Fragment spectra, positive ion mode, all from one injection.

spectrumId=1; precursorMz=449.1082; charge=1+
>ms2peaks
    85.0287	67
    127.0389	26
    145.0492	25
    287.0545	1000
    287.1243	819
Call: Composition C21H21O11+; not identified further. Class: Flavonoids. Eluted at 4.6 min.

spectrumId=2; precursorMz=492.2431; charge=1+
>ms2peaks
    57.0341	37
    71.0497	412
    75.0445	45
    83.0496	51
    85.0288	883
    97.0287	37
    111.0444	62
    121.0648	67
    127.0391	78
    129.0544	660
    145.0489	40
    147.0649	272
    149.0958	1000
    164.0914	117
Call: Main product ions: 149.0958 C10H13O+, 129.0544 C6H9O3+, 85.0288 C4H5O2+, 71.0497 C4H7O+. Level 3: related to the [M+NH4]+ ion of 2-Phenylethyl D-rutinoside, CC1OC(OCC2OC(OCCc3ccccc3)C(O)C(O)C2O)C(O)C(O)C1O, with +C2H4O (+44.0262 Da). Formula C22H34O11, [M+NH4]+. The scaffold is a hypothesis. Eluted at 4.5 min.

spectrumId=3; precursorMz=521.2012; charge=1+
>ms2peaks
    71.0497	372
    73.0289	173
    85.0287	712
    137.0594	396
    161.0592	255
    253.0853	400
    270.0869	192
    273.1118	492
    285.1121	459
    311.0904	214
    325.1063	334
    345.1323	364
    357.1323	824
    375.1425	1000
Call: Main product ions: 375.1425 C20H23O7+, 357.1323 C20H21O6+, 85.0287 C4H5O2+. Composition C26H33O11+; not identified further. Eluted at 4.5 min.

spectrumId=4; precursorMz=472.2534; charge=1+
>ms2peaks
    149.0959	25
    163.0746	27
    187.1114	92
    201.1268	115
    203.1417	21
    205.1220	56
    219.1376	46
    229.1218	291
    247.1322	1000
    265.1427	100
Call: Fragments: 265.1427 C15H21O4+, 247.1322 C15H19O3+, 229.1218 C15H17O2+, 205.1220 C13H17O2+, 201.1268 C14H17O+, 187.1114 C13H15O+. C23H38NO9+; most likely C23H34O9 as [M+NH4]+. No structure assigned. Class: Prenol lipids. Eluted at 4.6 min.

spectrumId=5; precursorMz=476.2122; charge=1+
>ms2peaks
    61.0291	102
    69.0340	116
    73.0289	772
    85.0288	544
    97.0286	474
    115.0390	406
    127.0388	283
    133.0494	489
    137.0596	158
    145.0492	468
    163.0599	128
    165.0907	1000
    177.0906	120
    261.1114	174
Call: Assigned ions: 165.0907 C10H13O2+, 133.0494 C5H9O4+, 85.0288 C4H5O2+, 73.0289 C3H5O2+. C21H34NO11+; most likely C21H30O11 as [M+NH4]+. No structure assigned. Class: Organooxygen compounds. Eluted at 4.7 min.
Structure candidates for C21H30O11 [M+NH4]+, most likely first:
  Gein, C=CCc1ccc(OC2OC(COC3OCC(O)C(O)C3O)C(O)C(O)C2O)c(OC)c1, p=44%
  not listed, p=56%

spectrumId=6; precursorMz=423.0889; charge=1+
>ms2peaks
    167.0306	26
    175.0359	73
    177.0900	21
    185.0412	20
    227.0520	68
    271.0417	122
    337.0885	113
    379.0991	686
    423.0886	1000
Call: Assigned ions: 379.0991 C16H20NaO9+, 337.0885 C14H18NaO8+, 271.0417 C9H12NaO8+, 175.0359 C8H8NaO3+. C17H20NaO11+; most likely C17H20O11 as [M+Na]+. No structure assigned. Class: Organooxygen compounds. Eluted at 4.7 min.
Structure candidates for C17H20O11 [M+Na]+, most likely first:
  COC(=O)c1ccccc1OC1OC(COC(=O)CC(=O)O)C(O)C(O)C1O (in silico), p=21%
  not listed, p=79%

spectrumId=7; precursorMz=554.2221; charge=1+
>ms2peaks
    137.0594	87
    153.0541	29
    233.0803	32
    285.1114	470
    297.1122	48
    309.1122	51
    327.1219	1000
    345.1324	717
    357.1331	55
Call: C26H36NO12+; most likely C26H32O12 as [M+NH4]+. No structure assigned. Class: 2-arylbenzofuran flavonoids. Eluted at 4.4 min.

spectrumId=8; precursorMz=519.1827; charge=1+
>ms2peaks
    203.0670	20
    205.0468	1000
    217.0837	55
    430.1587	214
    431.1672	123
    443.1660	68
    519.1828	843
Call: Main product ions: 443.1660 C22H28NaO8+, 431.1672 C21H28NaO8+, 205.0468 C9H10NaO4+. C24H32NaO11+; most likely C24H32O11 as [M+Na]+. No structure assigned. Eluted at 4.4 min.

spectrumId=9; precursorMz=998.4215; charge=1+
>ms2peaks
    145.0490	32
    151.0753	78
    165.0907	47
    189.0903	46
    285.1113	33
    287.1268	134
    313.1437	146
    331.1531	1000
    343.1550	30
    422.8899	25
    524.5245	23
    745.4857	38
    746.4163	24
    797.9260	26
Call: No annotation. Eluted at 4.7 min.

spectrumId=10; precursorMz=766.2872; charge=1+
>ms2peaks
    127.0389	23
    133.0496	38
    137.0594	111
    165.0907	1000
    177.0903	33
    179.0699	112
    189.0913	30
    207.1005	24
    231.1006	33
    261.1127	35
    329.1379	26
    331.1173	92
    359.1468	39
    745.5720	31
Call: Unassigned. Eluted at 4.6 min.

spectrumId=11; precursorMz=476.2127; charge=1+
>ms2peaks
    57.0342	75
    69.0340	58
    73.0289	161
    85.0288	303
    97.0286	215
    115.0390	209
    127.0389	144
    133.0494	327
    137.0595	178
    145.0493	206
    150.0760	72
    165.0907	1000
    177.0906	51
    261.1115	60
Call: Assigned ions: 165.0907 C10H13O2+, 133.0494 C5H9O4+, 97.0286 C5H5O2+, 85.0288 C4H5O2+. Composition C21H34NO11+; not identified further. Eluted at 4.7 min.

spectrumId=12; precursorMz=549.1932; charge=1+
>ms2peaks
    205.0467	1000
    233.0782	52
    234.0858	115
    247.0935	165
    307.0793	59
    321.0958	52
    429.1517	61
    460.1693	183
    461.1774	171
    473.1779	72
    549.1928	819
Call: Fragments: 473.1779 C23H30NaO9+, 461.1774 C22H30NaO9+, 429.1517 C21H26NaO8+, 307.0793 C13H16NaO7+, 247.0935 C12H16NaO4+, 205.0467 C9H10NaO4+. C25H34NaO12+; most likely C25H34O12 as [M+Na]+. No structure assigned. Eluted at 4.7 min.
Structure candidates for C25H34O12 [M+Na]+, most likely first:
  COc1cc(C(O)C(CO)Oc2c(OC)cc(CCCO)cc2OC)cc(OC)c1OC(CO)C(=O)O (in silico), p=17%
  not listed, p=83%

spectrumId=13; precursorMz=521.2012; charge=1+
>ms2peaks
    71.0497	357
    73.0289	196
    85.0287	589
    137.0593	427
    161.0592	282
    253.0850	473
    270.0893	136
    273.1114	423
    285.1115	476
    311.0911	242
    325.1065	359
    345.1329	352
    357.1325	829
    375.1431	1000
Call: Assigned ions: 375.1431 C20H23O7+, 357.1325 C20H21O6+, 285.1115 C17H17O4+, 253.0850 C16H13O3+, 137.0593 C8H9O2+, 85.0287 C4H5O2+. Composition C26H33O11+; not identified further. Eluted at 4.5 min.

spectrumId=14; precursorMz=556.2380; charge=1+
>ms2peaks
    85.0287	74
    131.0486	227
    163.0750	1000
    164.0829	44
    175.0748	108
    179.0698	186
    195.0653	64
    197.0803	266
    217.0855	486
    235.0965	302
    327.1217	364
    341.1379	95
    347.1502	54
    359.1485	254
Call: Fragments: 235.0965 C13H15O4+, 217.0855 C13H13O3+, 197.0803 C10H13O4+, 163.0750 C10H11O2+. C26H38NO12+; most likely C26H34O12 as [M+NH4]+. No structure assigned. Class: Lignan glycosides. Eluted at 4.8 min.

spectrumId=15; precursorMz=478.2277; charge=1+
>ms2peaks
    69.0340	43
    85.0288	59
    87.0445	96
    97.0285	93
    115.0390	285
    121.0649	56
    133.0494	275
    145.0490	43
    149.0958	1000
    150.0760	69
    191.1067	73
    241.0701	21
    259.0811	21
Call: Assigned ions: 149.0958 C10H13O+, 115.0390 C5H7O3+. C21H32O11, [M+NH4]+: CC(CCc1ccc(O)cc1)OC1OC(COC2OCC(O)(CO)C2O)C(O)C(O)C1O or an isomer (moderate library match). Compound class: Lipids and lipid-like molecules / Fatty Acyls. Eluted at 4.5 min.

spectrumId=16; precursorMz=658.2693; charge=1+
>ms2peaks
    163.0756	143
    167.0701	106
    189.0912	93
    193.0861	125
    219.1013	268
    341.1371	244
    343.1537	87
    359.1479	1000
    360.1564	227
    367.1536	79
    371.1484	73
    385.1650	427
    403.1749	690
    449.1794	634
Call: C30H44NO15+; most likely C30H40O15 as [M+NH4]+. No structure assigned. Class: 2-arylbenzofuran flavonoids. Eluted at 4.5 min.

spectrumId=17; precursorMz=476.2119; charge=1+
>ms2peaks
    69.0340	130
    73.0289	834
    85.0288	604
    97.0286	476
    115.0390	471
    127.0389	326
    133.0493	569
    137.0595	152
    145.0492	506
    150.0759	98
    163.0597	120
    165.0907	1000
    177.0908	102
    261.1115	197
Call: Peaks explained: 165.0907 C10H13O2+, 133.0493 C5H9O4+, 85.0288 C4H5O2+, 73.0289 C3H5O2+. C21H34NO11+; most likely C21H30O11 as [M+NH4]+. No structure assigned. Class: Organooxygen compounds. Eluted at 4.6 min.
Structure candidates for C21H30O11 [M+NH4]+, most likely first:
  Gein, C=CCc1ccc(OC2OC(COC3OCC(O)C(O)C3O)C(O)C(O)C2O)c(OC)c1, p=44%
  not listed, p=56%

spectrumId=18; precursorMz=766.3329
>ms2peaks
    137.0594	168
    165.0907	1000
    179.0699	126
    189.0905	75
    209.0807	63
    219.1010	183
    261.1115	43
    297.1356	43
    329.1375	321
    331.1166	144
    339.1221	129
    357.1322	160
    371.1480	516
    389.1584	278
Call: Not annotated. Eluted at 4.8 min.

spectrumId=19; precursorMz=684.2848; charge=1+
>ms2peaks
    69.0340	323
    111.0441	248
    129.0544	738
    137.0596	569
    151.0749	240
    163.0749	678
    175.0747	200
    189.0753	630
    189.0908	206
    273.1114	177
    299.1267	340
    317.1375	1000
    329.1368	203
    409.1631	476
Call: Main product ions: 317.1375 C18H21O5+, 163.0749 C10H11O2+, 129.0544 C6H9O3+. C32H46NO15+; most likely C32H42O15 as [M+NH4]+. No structure assigned. Eluted at 4.7 min.

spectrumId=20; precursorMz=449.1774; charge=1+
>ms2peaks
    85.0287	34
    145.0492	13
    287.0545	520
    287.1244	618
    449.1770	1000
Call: Fragment formulas: 287.1244 C15H20NaO4+, 85.0287 C4H5O2+. C21H30NaO9+; most likely C21H30O9 as [M+Na]+. No structure assigned. Eluted at 4.6 min.

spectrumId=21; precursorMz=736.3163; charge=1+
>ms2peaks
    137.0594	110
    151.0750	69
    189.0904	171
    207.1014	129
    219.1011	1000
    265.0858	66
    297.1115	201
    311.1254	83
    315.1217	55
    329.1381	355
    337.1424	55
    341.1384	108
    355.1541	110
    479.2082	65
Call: C36H50NO15+; most likely C36H46O15 as [M+NH4]+. No structure assigned. Eluted at 4.5 min.

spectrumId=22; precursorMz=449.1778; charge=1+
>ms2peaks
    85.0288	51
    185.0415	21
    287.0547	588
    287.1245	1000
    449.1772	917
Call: Assigned ions: 287.1245 C15H20NaO4+, 85.0288 C4H5O2+. C21H30NaO9+; most likely C21H30O9 as [M+Na]+. No structure assigned. Eluted at 4.6 min.

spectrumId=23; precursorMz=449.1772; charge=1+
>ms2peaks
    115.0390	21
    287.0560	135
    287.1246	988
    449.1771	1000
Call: C21H30NaO9+; most likely C21H30O9 as [M+Na]+. No structure assigned. Eluted at 4.6 min.

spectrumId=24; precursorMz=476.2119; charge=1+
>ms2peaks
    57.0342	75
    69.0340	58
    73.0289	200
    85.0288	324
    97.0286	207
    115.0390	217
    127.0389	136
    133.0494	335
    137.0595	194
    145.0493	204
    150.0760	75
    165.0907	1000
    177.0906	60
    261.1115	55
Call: Peaks explained: 165.0907 C10H13O2+, 133.0494 C5H9O4+. Composition C21H34NO11+; not identified further. Class: Organooxygen compounds. Eluted at 4.7 min.

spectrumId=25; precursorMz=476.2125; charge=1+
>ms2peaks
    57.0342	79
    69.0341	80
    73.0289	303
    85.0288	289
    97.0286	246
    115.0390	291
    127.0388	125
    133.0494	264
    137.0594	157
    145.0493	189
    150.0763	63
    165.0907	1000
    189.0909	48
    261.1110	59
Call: Assigned ions: 165.0907 C10H13O2+, 133.0494 C5H9O4+, 115.0390 C5H7O3+, 97.0286 C5H5O2+, 85.0288 C4H5O2+, 73.0289 C3H5O2+. C21H34NO11+; most likely C21H30O11 as [M+NH4]+. No structure assigned. Class: Organooxygen compounds. Eluted at 4.7 min.
Structure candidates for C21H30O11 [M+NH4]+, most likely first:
  Gein, C=CCc1ccc(OC2OC(COC3OCC(O)C(O)C3O)C(O)C(O)C2O)c(OC)c1, p=44%
  not listed, p=56%

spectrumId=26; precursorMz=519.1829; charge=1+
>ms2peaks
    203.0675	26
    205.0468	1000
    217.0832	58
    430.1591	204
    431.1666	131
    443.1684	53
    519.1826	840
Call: Fragments: 431.1666 C21H28NaO8+, 217.0832 C11H14NaO3+, 205.0468 C9H10NaO4+. C24H32NaO11+; most likely C24H32O11 as [M+Na]+. No structure assigned. Eluted at 4.4 min.

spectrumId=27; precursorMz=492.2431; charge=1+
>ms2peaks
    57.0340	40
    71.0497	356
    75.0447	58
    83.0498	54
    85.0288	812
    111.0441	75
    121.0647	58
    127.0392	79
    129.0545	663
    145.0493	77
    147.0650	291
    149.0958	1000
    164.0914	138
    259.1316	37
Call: Fragment formulas: 149.0958 C10H13O+, 129.0545 C6H9O3+, 85.0288 C4H5O2+. C22H38NO11+; most likely C22H34O11 as [M+NH4]+. No structure assigned. Eluted at 4.6 min.

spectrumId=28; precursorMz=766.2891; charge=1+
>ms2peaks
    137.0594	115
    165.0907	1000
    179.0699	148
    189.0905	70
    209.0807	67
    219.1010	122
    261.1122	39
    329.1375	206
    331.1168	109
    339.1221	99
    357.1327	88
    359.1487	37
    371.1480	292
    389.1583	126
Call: Unknown. Eluted at 4.8 min.

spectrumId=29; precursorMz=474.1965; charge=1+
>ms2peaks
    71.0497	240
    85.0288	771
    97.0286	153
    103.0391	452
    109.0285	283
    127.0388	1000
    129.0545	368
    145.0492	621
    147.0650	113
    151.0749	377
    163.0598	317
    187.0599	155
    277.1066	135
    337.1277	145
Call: Fragment formulas: 127.0388 C6H7O3+, 85.0288 C4H5O2+. C21H32NO11+; most likely C21H28O11 as [M+NH4]+. No structure assigned. Eluted at 4.6 min.

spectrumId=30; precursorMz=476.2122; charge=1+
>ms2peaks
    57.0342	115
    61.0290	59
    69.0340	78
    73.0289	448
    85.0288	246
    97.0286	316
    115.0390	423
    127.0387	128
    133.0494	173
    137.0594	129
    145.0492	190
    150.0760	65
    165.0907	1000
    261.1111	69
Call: Peaks explained: 165.0907 C10H13O2+, 145.0492 C6H9O4+, 115.0390 C5H7O3+, 97.0286 C5H5O2+, 85.0288 C4H5O2+, 73.0289 C3H5O2+. C21H34NO11+; most likely C21H30O11 as [M+NH4]+. No structure assigned. Class: Organooxygen compounds. Eluted at 4.7 min.
Structure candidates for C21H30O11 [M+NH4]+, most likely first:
  Gein, C=CCc1ccc(OC2OC(COC3OCC(O)C(O)C3O)C(O)C(O)C2O)c(OC)c1, p=44%
  not listed, p=56%

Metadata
Source: Illicium verum
Mass spectrometer: Orbitrap Fusion
Study design: Survey of n-butanol extracts of many plant species and tissues (leaf, stem, flower) collected from a botanical garden, analysed by LC-MS/MS for plant peptides and metabolites. Each species and tissue is mostly a single extract, so the design does not support matched comparisons.
Run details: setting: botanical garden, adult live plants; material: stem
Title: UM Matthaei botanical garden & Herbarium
Tags: Plant peptides
